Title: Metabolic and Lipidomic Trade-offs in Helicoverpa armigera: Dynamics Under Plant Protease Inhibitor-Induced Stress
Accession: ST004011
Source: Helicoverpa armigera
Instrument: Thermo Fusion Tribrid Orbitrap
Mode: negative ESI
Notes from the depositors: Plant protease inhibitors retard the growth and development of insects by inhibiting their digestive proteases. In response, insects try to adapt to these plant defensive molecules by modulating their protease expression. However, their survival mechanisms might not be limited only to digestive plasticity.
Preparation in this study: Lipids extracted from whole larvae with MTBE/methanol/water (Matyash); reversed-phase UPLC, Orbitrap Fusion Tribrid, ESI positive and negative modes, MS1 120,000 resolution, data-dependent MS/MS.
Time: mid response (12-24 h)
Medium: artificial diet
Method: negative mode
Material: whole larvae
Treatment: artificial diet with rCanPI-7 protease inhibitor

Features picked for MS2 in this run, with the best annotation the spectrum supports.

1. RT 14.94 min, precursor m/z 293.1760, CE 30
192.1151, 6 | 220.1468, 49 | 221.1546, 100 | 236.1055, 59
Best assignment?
Precursor ion composition C17H25O4-; no structure assigned.

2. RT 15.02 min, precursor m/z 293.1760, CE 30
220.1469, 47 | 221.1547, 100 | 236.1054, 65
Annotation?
Level 4: C17H25O4-.

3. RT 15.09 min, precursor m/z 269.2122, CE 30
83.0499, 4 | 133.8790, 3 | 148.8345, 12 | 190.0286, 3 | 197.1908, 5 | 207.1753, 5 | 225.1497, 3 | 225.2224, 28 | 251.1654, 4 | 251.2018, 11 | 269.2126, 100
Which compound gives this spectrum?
Ion formula C16H29O3-; adduct and structure open. Class: Fatty Acyls. Confidence 1.00.

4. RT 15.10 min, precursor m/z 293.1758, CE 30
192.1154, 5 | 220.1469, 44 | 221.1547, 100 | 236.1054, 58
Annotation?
The ion is best explained as C17H25O4-.

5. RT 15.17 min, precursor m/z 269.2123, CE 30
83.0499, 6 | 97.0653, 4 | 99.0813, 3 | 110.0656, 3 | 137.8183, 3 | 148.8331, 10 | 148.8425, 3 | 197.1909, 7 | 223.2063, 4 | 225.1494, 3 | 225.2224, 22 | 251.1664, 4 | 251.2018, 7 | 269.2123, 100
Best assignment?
Fragments: 251.2018 C16H27O2-, 225.2224 C15H29O-, 197.1909 C13H25O-. Ion formula C16H29O3-; adduct and structure open. Class: Fatty Acyls. Confidence 1.00.

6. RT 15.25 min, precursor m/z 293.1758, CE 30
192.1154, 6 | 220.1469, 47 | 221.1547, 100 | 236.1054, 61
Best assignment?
Level 4: C17H25O4-.

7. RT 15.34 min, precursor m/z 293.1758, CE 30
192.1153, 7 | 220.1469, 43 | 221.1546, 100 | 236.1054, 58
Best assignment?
The ion is best explained as C17H25O4-.

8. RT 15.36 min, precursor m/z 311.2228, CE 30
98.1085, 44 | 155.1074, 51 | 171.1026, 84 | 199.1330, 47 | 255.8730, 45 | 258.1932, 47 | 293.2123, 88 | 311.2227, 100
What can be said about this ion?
Ion formula C18H31O4-; adduct and structure open. Confidence 0.96.
